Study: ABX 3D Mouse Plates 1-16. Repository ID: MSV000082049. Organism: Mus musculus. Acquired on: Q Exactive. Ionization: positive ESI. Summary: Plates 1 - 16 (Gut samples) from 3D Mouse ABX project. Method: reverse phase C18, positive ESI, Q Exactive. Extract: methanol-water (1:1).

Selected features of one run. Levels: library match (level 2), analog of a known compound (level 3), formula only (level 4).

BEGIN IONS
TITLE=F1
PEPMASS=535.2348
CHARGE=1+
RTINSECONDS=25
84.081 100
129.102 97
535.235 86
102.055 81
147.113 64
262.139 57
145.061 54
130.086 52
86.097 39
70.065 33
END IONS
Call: Likely formula C20H34N6O11 ([M+H]+, ion C20H35N6O11+). Likely class: Polypeptides.
Assigned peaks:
535.235 C20H35N6O11+ precursor
262.139 C10H20N3O5+
147.113 C6H15N2O2+
145.061 C5H9N2O3+
130.086 C6H12NO2+
102.055 C4H8NO2+
86.097 C5H12N+
84.081 C5H10N+
70.065 C4H8N+
Candidates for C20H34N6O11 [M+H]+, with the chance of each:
NCCCCC(NC(=O)C(CC(=O)O)NC(=O)C(CCC(=O)O)NC(=O)CNC(=O)C(N)CO)C(=O)O (in silico) 0.16
something else 0.84

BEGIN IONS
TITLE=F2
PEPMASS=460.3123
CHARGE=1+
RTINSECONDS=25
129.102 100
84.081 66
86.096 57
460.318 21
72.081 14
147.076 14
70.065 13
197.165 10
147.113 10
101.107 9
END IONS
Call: Likely formula C21H41N5O6 ([M+H]+, ion C21H42N5O6+).
Assigned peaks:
460.318 C21H42N5O6+ precursor
197.165 C11H21N2O+
147.113 C6H15N2O2+
147.076 C5H11N2O3+
101.107 C5H13N2+
86.096 C5H12N+
84.081 C5H10N+
72.081 C4H10N+
70.065 C4H8N+
Candidates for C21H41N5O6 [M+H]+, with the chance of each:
CC(C)CC(NC(=O)C(NC(=O)C(N)CCCCN)C(C)C)C(=O)NC(C(=O)O)C(C)O (in silico) 0.08
CCC(C)C(NC(=O)C(NC(=O)C(N)CCCCN)C(C)C)C(=O)NC(C(=O)O)C(C)O (in silico) 0.03
something else 0.89

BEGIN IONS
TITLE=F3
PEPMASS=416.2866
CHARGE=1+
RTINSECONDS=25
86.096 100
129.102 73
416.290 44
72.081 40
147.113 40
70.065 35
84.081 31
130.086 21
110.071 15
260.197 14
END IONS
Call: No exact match. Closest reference: leucylvalyllysine, CC(C)CC(N)C(=O)NC(C(=O)NC(CCCCN)C(=O)O)C(C)C ([M+H]+ 359.2653), shifted by +57.0215 (+C2H3NO). So [M+H]+ of C19H37N5O5. The scaffold is a hypothesis.
Assigned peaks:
416.290 C19H38N5O5+ precursor
260.197 C12H26N3O3+
147.113 C6H15N2O2+
130.086 C6H12NO2+
110.071 C5H8N3+
86.096 C5H12N+
84.081 C5H10N+
72.081 C4H10N+
70.065 C4H8N+

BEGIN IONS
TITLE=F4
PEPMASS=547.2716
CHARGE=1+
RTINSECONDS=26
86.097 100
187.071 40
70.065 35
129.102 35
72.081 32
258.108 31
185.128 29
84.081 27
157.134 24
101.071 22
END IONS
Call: Likely formula C22H38N6O10 ([M+H]+, ion C22H39N6O10+).
Assigned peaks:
258.108 C10H16N3O5+
187.071 C7H11N2O4+
185.128 C9H17N2O2+
157.134 C8H17N2O+
101.071 C4H9N2O+
86.097 C5H12N+
84.081 C5H10N+
72.081 C4H10N+
70.065 C4H8N+

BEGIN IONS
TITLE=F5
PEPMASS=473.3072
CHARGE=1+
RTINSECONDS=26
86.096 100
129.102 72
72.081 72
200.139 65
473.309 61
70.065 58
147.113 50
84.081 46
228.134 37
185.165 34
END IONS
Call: Likely formula C21H40N6O6 ([M+H]+, ion C21H41N6O6+). Likely class: Polypeptides.
Assigned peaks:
473.309 C21H41N6O6+ precursor
228.134 C10H18N3O3+
200.139 C9H18N3O2+
185.165 C10H21N2O+
147.113 C6H15N2O2+
86.096 C5H12N+
84.081 C5H10N+
72.081 C4H10N+
70.065 C4H8N+
Candidates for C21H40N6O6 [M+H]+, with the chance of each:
CC(C)CC(NC(=O)C(N)CC(N)=O)C(=O)NC(C(=O)NC(CCCCN)C(=O)O)C(C)C (in silico) 0.17
CCC(C)C(NC(=O)C(N)CC(N)=O)C(=O)NC(C(=O)NC(CCCCN)C(=O)O)C(C)C (in silico) 0.05
something else 0.78

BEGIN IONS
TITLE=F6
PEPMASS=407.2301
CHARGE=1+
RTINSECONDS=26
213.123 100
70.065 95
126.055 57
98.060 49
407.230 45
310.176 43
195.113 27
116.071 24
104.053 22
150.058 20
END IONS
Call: Likely formula C20H30N4O5 ([M+H]+, ion C20H31N4O5+).
Assigned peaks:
407.230 C20H31N4O5+ precursor
310.176 C15H24N3O4+ loss of C5H7NO
213.123 C10H17N2O3+
195.113 C10H15N2O2+
126.055 C6H8NO2+
116.071 C5H10NO2+
98.060 C5H8NO+
70.065 C4H8N+
Candidates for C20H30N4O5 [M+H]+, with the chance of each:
O=C(O)C1CCCN1C(=O)C1CCCN1C(=O)C1CCCN1C(=O)C1CCCN1 (in silico) 0.22
something else 0.78

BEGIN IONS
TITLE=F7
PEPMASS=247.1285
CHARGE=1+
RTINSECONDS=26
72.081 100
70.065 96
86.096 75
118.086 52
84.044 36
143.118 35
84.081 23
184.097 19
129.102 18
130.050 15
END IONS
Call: Likely formula C10H18N2O5 ([M+H]+, ion C10H19N2O5+).
Assigned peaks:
184.097 C9H14NO3+ loss of CH5NO2
143.118 C7H15N2O+
130.050 C5H8NO3+
118.086 C5H12NO2+
86.096 C5H12N+
84.081 C5H10N+
84.044 C4H6NO+
72.081 C4H10N+
70.065 C4H8N+
Candidates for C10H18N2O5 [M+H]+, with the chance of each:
gamma-glutamylvaline, CC(C)C(NC(=O)CCC(N)C(=O)O)C(=O)O 0.25
H-glu-val-oh, CC(C)C(NC(=O)C(N)CCC(=O)O)C(=O)O 0.07
Asp-Ile, CCC(C)C(NC(=O)C(N)CC(=O)O)C(=O)O 0.05
2-amino-5-[[(1S)-1-carboxybutyl]amino]-5-oxopentanoic acid, CCCC(NC(=O)CCC(N)C(=O)O)C(=O)O 0.04
something else 0.59

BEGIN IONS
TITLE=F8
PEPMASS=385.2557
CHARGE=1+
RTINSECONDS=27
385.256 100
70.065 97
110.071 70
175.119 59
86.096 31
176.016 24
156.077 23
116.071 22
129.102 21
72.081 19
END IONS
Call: [M+H]+ of C17H32N6O4; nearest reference C1CCN(C(=O)C(N)C(C)CC)C1C(=O)NC(CCCN=C(N)N)C(=O)O, or a close isomer.
Assigned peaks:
385.256 C17H33N6O4+ precursor
175.119 C6H15N4O2+
116.071 C5H10NO2+
110.071 C5H8N3+
86.096 C5H12N+
72.081 C4H10N+
70.065 C4H8N+

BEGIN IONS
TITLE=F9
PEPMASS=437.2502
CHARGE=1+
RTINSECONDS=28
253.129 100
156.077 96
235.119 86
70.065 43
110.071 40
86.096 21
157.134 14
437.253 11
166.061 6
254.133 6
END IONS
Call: Likely formula C20H32N6O5 ([M+H]+, ion C20H33N6O5+). Likely class: Polypeptides.
Assigned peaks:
437.253 C20H33N6O5+ precursor
253.129 C11H17N4O3+
235.119 C11H15N4O2+
166.061 C7H8N3O2+
157.134 C8H17N2O+
156.077 C6H10N3O2+
110.071 C5H8N3+
86.096 C5H12N+
70.065 C4H8N+
Candidates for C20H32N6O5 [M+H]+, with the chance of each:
CCC(C)C(NC(=O)C(C)N)C(=O)N1CCCC1C(=O)NC(Cc1cnc[nH]1)C(=O)O (in silico) 0.08
CC(C)CC(NC(=O)C(C)N)C(=O)N1CCCC1C(=O)NC(Cc1cnc[nH]1)C(=O)O (in silico) 0.07
something else 0.85

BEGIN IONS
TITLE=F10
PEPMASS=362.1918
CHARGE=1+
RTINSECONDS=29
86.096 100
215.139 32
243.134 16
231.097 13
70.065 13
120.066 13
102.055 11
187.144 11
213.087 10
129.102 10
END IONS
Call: Likely formula C15H27N3O7 ([M+H]+, ion C15H28N3O7+). Likely class: Polypeptides.
Assigned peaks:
243.134 C11H19N2O4+
231.097 C9H15N2O5+
215.139 C10H19N2O3+
213.087 C9H13N2O4+
187.144 C9H19N2O2+
120.066 C4H10NO3+
102.055 C4H8NO2+
86.096 C5H12N+
70.065 C4H8N+
Candidates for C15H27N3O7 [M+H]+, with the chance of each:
Ile-Glu-Thr, CCC(C)C(N)C(=O)NC(CCC(=O)O)C(=O)NC(C(=O)O)C(C)O 0.25
Leu-Glu-Thr, CC(C)CC(N)C(=O)NC(CCC(=O)O)C(=O)NC(C(=O)O)C(C)O 0.05
something else 0.70

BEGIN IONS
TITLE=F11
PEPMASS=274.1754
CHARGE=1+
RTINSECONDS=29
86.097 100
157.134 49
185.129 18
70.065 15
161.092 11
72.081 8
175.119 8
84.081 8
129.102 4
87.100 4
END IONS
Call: Likely formula C12H23N3O4 ([M+H]+, ion C12H24N3O4+). Likely class: Polypeptides.
Assigned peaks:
185.129 C9H17N2O2+ loss of C3H7NO2
161.092 C6H13N2O3+
157.134 C8H17N2O+
86.097 C5H12N+
84.081 C5H10N+
72.081 C4H10N+
70.065 C4H8N+
Candidates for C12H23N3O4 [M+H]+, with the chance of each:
Ile-Ala-Ala, CCC(C)C(N)C(=O)NC(C)C(=O)NC(C)C(=O)O 0.15
Leu-Ala-Ala, CC(C)CC(N)C(=O)NC(C)C(=O)NC(C)C(=O)O 0.11
something else 0.74

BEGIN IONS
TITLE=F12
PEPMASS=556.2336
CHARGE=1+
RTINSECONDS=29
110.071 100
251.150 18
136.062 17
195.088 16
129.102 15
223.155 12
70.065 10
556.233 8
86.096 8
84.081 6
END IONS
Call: Likely formula C22H33N7O10 ([M+H]+, ion C22H34N7O10+). Likely class: Polypeptides.
Assigned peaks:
556.233 C22H34N7O10+ precursor
223.155 C11H19N4O+
195.088 C8H11N4O2+
136.062 C5H6N5+
110.071 C5H8N3+
86.096 C5H12N+
84.081 C5H10N+
70.065 C4H8N+
Candidates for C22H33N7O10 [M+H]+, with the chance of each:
CCC(C)C(NC(=O)C(CC(=O)O)NC(=O)C(CC(=O)O)NC(=O)CNC(=O)C(N)Cc1cnc[nH]1)C(=O)O (in silico) 0.08
CC(C)CC(NC(=O)C(CC(=O)O)NC(=O)C(CC(=O)O)NC(=O)CNC(=O)C(N)Cc1cnc[nH]1)C(=O)O (in silico) 0.07
something else 0.85

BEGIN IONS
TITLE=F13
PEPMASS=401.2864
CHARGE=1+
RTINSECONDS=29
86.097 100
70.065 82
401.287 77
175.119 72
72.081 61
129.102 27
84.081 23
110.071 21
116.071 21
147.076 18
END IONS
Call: Tentative: leucylisoleucylarginine (C18H36N6O4, [M+H]+), O=C(NC(CCCN=C(N)N)C(=O)O)C(NC(=O)C(N)CC(C)C)C(C)CC, or a close isomer. Alternative with the same formula: leucylleucylarginine (CC(C)CC(N)C(=O)NC(CC(C)C)C(=O)NC(CCCN=C(N)N)C(=O)O). Compound class: Organic Polymers / Polypeptides.
Assigned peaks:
401.287 C18H37N6O4+ precursor
175.119 C6H15N4O2+
116.071 C5H10NO2+
110.071 C5H8N3+
86.097 C5H12N+
84.081 C5H10N+
72.081 C4H10N+
70.065 C4H8N+

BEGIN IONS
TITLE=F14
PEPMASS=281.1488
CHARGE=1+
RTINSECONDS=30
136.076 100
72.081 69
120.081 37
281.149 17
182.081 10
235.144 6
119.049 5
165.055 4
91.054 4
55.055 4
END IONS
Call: Likely formula C14H20N2O4 ([M+H]+, ion C14H21N2O4+). Likely class: Carboxylic acids and derivatives.
Assigned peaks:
281.149 C14H21N2O4+ precursor
235.144 C13H19N2O2+ loss of CH2O2
182.081 C9H12NO3+ loss of C5H9NO
165.055 C9H9O3+
136.076 C8H10NO+
120.081 C8H10N+
119.049 C8H7O+
72.081 C4H10N+
Candidates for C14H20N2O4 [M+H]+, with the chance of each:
Val-Tyr, CC(C)C(N)C(=O)NC(Cc1ccc(O)cc1)C(=O)O 0.17
Tyrosyl-Valine, CC(C)C(NC(=O)C(N)Cc1ccc(O)cc1)C(=O)O 0.04
something else 0.79

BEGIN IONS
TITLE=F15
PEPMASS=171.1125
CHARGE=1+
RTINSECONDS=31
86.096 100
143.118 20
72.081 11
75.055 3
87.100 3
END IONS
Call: The ion is C8H15N2O2+. Likely class: Carboxylic acids and derivatives.
Assigned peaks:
143.118 C7H15N2O+ loss of CO
86.096 C5H12N+ loss of C3H3NO2
72.081 C4H10N+ loss of C4H5NO2
Candidates, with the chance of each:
Gly-Ile, CCC(C)C(NC(=O)CN)C(=O)O as [M+H-H2O]+ 0.30
CCC(C)C1NC(=O)CNC1=O as [M+H]+ 0.07
Gly-Leu, CC(C)CC(NC(=O)CN)C(=O)O as [M+H-H2O]+ 0.03
something else 0.60

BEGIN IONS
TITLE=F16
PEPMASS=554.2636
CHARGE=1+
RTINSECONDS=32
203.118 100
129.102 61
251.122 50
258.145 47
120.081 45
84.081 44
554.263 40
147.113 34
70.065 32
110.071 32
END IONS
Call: Likely formula C25H39N5O7S ([M+H]+, ion C25H40N5O7S+). Likely class: Polypeptides.
Assigned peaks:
554.263 C25H40N5O7S+ precursor
258.145 C11H20N3O4+
251.122 C13H19N2OS+
203.118 C12H15N2O+
147.113 C6H15N2O2+
120.081 C8H10N+
110.071 C5H8N3+
84.081 C5H10N+
70.065 C4H8N+
Candidates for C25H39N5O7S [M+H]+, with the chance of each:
CSCCC(NC(=O)C(N)Cc1ccccc1)C(=O)NC(CCC(=O)O)C(=O)NC(CCCCN)C(=O)O (in silico) 0.21
something else 0.79

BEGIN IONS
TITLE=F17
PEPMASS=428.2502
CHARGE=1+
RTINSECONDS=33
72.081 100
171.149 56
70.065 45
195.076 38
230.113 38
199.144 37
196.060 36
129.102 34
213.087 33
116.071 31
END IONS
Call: Likely formula C19H33N5O6 ([M+H]+, ion C19H34N5O6+).
Assigned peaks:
230.113 C9H16N3O4+
213.087 C9H13N2O4+
199.144 C10H19N2O2+
196.060 C9H10NO4+
195.076 C9H11N2O3+
171.149 C9H19N2O+
116.071 C5H10NO2+
72.081 C4H10N+
70.065 C4H8N+
Candidates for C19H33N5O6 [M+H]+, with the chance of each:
CC(C)C(N)C(=O)NC(C(=O)NC(CC(N)=O)C(=O)N1CCCC1C(=O)O)C(C)C (in silico) 0.20
something else 0.80

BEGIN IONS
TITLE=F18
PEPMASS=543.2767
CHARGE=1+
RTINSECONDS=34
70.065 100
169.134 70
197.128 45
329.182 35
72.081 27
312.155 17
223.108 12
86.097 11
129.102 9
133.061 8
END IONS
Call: Likely formula C23H38N6O9 ([M+H]+, ion C23H39N6O9+). Likely class: Polypeptides.
Assigned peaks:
312.155 C14H22N3O5+
223.108 C11H15N2O3+
197.128 C10H17N2O2+
169.134 C9H17N2O+
133.061 C4H9N2O3+
86.097 C5H12N+
72.081 C4H10N+
70.065 C4H8N+
Candidates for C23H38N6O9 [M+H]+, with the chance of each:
CC(C)C(N)C(=O)NC(CC(=O)O)C(=O)N1CCCC1C(=O)NC(C(=O)NC(CC(N)=O)C(=O)O)C(C)C (in silico) 0.15
something else 0.85

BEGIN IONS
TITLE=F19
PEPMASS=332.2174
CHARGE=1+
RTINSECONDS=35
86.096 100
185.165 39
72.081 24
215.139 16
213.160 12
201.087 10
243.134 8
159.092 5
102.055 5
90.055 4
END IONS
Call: Likely formula C15H29N3O5 ([M+H]+, ion C15H30N3O5+).
Assigned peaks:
243.134 C11H19N2O4+ loss of C4H11NO
215.139 C10H19N2O3+
213.160 C11H21N2O2+
201.087 C8H13N2O4+
185.165 C10H21N2O+
159.092 C10H11N2+
102.055 C4H8NO2+
90.055 C3H8NO2+
86.096 C5H12N+
72.081 C4H10N+

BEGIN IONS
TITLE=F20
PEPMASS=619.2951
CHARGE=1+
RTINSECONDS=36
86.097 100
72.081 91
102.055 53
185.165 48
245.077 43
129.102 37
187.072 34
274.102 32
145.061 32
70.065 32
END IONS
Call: Likely formula C25H42N6O12 ([M+H]+, ion C25H43N6O12+). Likely class: Polypeptides.
Assigned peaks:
245.077 C9H13N2O6+
187.072 C7H11N2O4+
185.165 C10H21N2O+
145.061 C5H9N2O3+
102.055 C4H8NO2+
86.097 C5H12N+
72.081 C4H10N+
70.065 C4H8N+

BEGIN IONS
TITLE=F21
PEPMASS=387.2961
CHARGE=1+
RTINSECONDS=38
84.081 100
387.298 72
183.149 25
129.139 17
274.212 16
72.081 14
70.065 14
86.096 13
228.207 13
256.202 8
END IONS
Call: Likely formula C19H38N4O4 ([M+H]+, ion C19H39N4O4+). Likely class: Carboxylic acids and derivatives.
Assigned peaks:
387.298 C19H39N4O4+ precursor
274.212 C13H28N3O3+
256.202 C13H26N3O2+
228.207 C12H26N3O+
183.149 C10H19N2O+
129.139 C7H17N2+
86.096 C5H12N+
84.081 C5H10N+
72.081 C4H10N+
70.065 C4H8N+

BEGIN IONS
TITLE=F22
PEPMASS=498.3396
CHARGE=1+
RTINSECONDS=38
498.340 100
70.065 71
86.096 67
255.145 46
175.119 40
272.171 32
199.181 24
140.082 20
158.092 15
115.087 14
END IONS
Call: The ion is C23H44N7O5+. Likely class: Polypeptides.
Assigned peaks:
498.340 C23H44N7O5+ precursor
272.171 C11H22N5O3+
255.145 C11H19N4O3+
199.181 C11H23N2O+
175.119 C6H15N4O2+
158.092 C6H12N3O2+
140.082 C6H10N3O+
115.087 C5H11N2O+
86.096 C5H12N+
70.065 C4H8N+

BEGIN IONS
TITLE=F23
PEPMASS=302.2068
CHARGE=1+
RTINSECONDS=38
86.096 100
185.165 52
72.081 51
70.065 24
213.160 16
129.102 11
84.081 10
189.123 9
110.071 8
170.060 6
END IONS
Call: Likely formula C14H27N3O4 ([M+H]+, ion C14H28N3O4+). Likely class: Polypeptides.
Assigned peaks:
213.160 C11H21N2O2+ loss of C3H7NO2
189.123 C8H17N2O3+
185.165 C10H21N2O+
110.071 C5H8N3+
86.096 C5H12N+
84.081 C5H10N+
72.081 C4H10N+
70.065 C4H8N+
Candidates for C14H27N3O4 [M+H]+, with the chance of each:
Ile-Val-Ala, CCC(C)C(N)C(=O)NC(C(=O)NC(C)C(=O)O)C(C)C 0.07
Leu-Val-Ala, CC(C)CC(N)C(=O)NC(C(=O)NC(C)C(=O)O)C(C)C 0.06
something else 0.87

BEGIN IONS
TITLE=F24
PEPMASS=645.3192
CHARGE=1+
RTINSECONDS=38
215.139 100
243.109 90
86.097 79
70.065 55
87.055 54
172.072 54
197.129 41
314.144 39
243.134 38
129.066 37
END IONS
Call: Likely formula C26H44N8O11 ([M+H]+, ion C26H45N8O11+). Likely class: Polypeptides.
Assigned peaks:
314.144 C11H24NO9+
243.109 C9H15N4O4+
215.139 C10H19N2O3+
197.129 C10H17N2O2+
172.072 C6H10N3O3+
129.066 C5H9N2O2+
87.055 C3H7N2O+
86.097 C5H12N+
70.065 C4H8N+

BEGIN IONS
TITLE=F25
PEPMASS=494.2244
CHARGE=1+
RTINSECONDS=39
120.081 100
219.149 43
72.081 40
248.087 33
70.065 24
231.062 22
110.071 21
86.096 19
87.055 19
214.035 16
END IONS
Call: The ion is C22H32N5O8+. Likely class: Polypeptides.
Assigned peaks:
248.087 C8H14N3O6+
231.062 C8H11N2O6+
219.149 C13H19N2O+
214.035 C8H8NO6+
120.081 C8H10N+
110.071 C5H8N3+
87.055 C3H7N2O+
86.096 C5H12N+
72.081 C4H10N+
70.065 C4H8N+

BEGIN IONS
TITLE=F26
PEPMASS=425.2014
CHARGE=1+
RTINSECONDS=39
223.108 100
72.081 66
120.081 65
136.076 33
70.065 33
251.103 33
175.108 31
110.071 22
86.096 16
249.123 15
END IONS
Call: Likely formula C19H28N4O7 ([M+H]+, ion C19H29N4O7+). Likely class: Polypeptides.
Assigned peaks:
251.103 C12H15N2O4+
249.123 C13H17N2O3+
223.108 C11H15N2O3+
175.108 C7H15N2O3+
136.076 C8H10NO+
120.081 C8H10N+
110.071 C5H8N3+
86.096 C5H12N+
72.081 C4H10N+
70.065 C4H8N+
Candidates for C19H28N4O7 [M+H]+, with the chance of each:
CC(C)C(NC(=O)C(Cc1ccc(O)cc1)NC(=O)C(N)CO)C(=O)NCC(=O)O (in silico) 0.20
something else 0.80

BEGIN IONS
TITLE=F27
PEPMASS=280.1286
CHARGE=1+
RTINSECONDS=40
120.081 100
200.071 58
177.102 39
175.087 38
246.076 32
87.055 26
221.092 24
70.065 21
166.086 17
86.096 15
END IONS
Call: C13H17N3O4, seen as [M+H]+. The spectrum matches asparaginyl-phenylalanine, NC(=O)CC(N)C(=O)NC(Cc1ccccc1)C(=O)O (MSI level 2). Compound class: Organic acids and derivatives / Carboxylic acids and derivatives.
Assigned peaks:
221.092 C11H13N2O3+ (*C(N)C(=O)NC(Cc1ccccc1)C(=O)O)
200.071 C12H10NO2+ loss of CH8N2O2
177.102 C10H13N2O+
175.087 C10H11N2O+
166.086 C9H12NO2+ (*NC(Cc1ccccc1)C(=O)O)
120.081 C8H10N+ phenylalanine immonium
87.055 C3H7N2O+
86.096 C5H12N+
70.065 C4H8N+

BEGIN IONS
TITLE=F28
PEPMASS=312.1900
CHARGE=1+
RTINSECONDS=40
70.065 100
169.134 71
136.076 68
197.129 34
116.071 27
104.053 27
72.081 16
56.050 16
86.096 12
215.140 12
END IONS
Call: Likely formula C15H25N3O4 ([M+H]+, ion C15H26N3O4+).
Assigned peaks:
215.140 C10H19N2O3+ loss of C5H7NO
197.129 C10H17N2O2+
169.134 C9H17N2O+
136.076 C8H10NO+
116.071 C5H10NO2+
86.096 C5H12N+
72.081 C4H10N+
70.065 C4H8N+
56.050 C3H6N+
Candidates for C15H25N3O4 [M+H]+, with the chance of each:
Pro-Val-Pro, CC(C)C(NC(=O)C1CCCN1)C(=O)N1CCCC1C(=O)O 0.30
Val-pro-pro, CC(C)C(N)C(=O)N1CCCC1C(=O)N1CCCC1C(=O)O 0.12
something else 0.58

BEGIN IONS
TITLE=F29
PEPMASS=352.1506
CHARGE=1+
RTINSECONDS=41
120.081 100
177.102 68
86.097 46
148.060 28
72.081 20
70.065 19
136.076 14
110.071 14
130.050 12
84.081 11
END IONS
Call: Likely formula C16H21N3O6 ([M+H]+, ion C16H22N3O6+).
Assigned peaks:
177.102 C10H13N2O+
148.060 C5H10NO4+
136.076 C8H10NO+
130.050 C5H8NO3+
120.081 C8H10N+
110.071 C5H8N3+
86.097 C5H12N+
84.081 C5H10N+
72.081 C4H10N+
70.065 C4H8N+
Candidates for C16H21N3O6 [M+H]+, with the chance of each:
Gly-Phe-Glu, NCC(=O)NC(Cc1ccccc1)C(=O)NC(CCC(=O)O)C(=O)O 0.06
Phe-Gly-Glu, NC(Cc1ccccc1)C(=O)NCC(=O)NC(CCC(=O)O)C(=O)O 0.05
something else 0.89

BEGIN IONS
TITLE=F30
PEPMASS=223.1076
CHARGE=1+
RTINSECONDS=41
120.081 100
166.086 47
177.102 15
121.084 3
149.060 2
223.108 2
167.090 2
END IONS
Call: [M+H]+, C11H14N2O3, OC(=O)C(Cc1ccccc1)NC(=O)CN, Glycyl-L-phenylalanine [level 2]. Class: Carboxylic acids and derivatives. May be an in-source fragment of F26.
Assigned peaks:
223.108 C11H15N2O3+ precursor
177.102 C10H13N2O+ loss of CH2O2
166.086 C9H12NO2+ (*NC(Cc1ccccc1)C(=O)O)
149.060 C9H9O2+ (*C(Cc1ccccc1)C(=O)O)
120.081 C8H10N+ phenylalanine immonium
